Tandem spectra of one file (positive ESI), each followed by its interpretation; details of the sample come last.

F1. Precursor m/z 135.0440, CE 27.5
67.0186; 100 "C4H3O+ loss of C4H4O" / 107.0495; 60 "C7H7O+ loss of CO" / 135.0442; 4 "precursor" / 79.0547; 3 / 108.0523; 3 / 91.0548; 3 / 93.0704; 2 / 107.0859; 2
-> Composition C8H7O2+; not identified further. Confidence 0.99.
Possible structures for C8H6O2 [M+H]+ (probability): CC#CC(=O)C(=O)C#CC (in silico) (0.18); not listed (0.82)

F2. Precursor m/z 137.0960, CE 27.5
122.0727; 100 "C8H10O+•" / 137.0960; 79 "precursor" / 109.1015; 33 "C8H13+ loss of CO" / 67.0550; 30 "C5H7+ loss of C4H6O" / 107.0495; 25 "C7H7O+ loss of C2H6" / 119.0857; 15 "C9H11+ loss of H2O" / 91.0547; 14 "C7H7+ loss of C2H6O" / 122.0364; 10 / 121.0648; 10 "C8H9O+ loss of CH4" / 81.0705; 10 "C6H9+ loss of C3H4O"
95.0860; 7 "C7H11+ loss of C2H2O" / 94.0418; 7 / 93.0702; 6 "C7H9+ loss of C2H4O" / 79.0549; 5 "C6H7+ loss of C3H6O" / 95.0496; 5 "C6H7O+ loss of C3H6" / 135.0804; 5 / 123.0762; 4 / 117.0700; 2 / 53.0395; 2
-> Ion C9H13O+, likely [M+H]+ of C9H12O; structure open. Confidence 0.97.
Possible structures for C9H12O [M+H]+ (probability): Mesitol, Cc1cc(C)c(O)c(C)c1 (0.40); 2,4,4-trimethylcyclohexa-2,5-dien-1-one, CC1=CC(C)(C)C=CC1=O (0.20); 2,3,6-Trimethylphenol, Cc1ccc(C)c(O)c1C (0.06); 3,4,5-trimethylphenol, Cc1cc(O)cc(C)c1C (0.05); 2,3,5-trimethylphenol, Cc1cc(C)c(C)c(O)c1 (0.04); not listed (0.25)

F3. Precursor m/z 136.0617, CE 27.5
136.0617; 100 "precursor" / 119.0354; 11 "C5H3N4+ loss of NH3" / 94.0405; 4 "C4H4N3+ loss of CH2N2" / 70.9428; 1 / 109.0510; 1 "C4H5N4+ loss of HCN" / 92.0248; 1 "C4H2N3+ loss of CH4N2" / 112.0505; 1 / 67.0299; 1 "C3H3N2+ loss of C2H3N3" / 91.0546; 1
-> Composition C5H6N5+; not identified further. Class: Imidazopyrimidines. Confidence 1.00.

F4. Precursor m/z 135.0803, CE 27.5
91.0547; 100 "C7H7+ loss of C2H4O" / 107.0858; 78 "C8H11+ loss of CO" / 79.0549; 71 "C6H7+ loss of C3H4O" / 135.0804; 40 "precursor" / 93.0704; 36 "C7H9+ loss of C2H2O" / 105.0702; 33 "C8H9+ loss of CH2O" / 115.0544; 23 / 107.0495; 21 "C7H7O+ loss of C2H4" / 95.0496; 18 "C6H7O+ loss of C3H4" / 109.0651; 17 "C7H9O+ loss of C2H2"
117.0700; 17 "C9H9+ loss of H2O" / 109.0110; 13 / 55.0187; 13 "C3H3O+ loss of C6H8" / 65.0393; 12 "C5H5+ loss of C4H6O" / 68.0502; 12 / 53.0394; 9 "C4H5+ loss of C5H6O" / 67.0550; 9 "C5H7+ loss of C4H4O" / 96.0686; 9 / 69.0342; 8 "C4H5O+ loss of C5H6" / 109.0760; 7
119.0602; 7 / 119.0857; 6 / 95.0607; 5 / 119.0352; 5 / 105.0451; 4 / 81.0706; 4 / 108.0892; 4 / 92.0577; 3 / 94.0405; 3 / 55.0550; 3
108.0449; 3 / 67.0297; 2 / 80.0581; 2 / 81.0340; 2 / 120.0945; 2 / 80.0501; 2
-> Composition C9H11O+; not identified further. Confidence 1.00.

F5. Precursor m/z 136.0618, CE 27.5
136.0617; 100 "precursor" / 119.0354; 15 "C5H3N4+ loss of NH3" / 94.0404; 5 "C4H4N3+ loss of CH2N2" / 91.0547; 3 / 92.0247; 1 "C4H2N3+ loss of CH4N2" / 109.0510; 1 "C4H5N4+ loss of HCN" / 67.0298; 1 "C3H3N2+ loss of C2H3N3" / 112.0508; 1 / 120.0389; 1
-> Composition C5H6N5+; not identified further. Class: Imidazopyrimidines. Confidence 1.00.

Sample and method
Species named by the depositors: Morella rubra
MS platform: Q Exactive
Dataset: Reference metabolome of Morella rubra, several tissues, redundant spectra removed
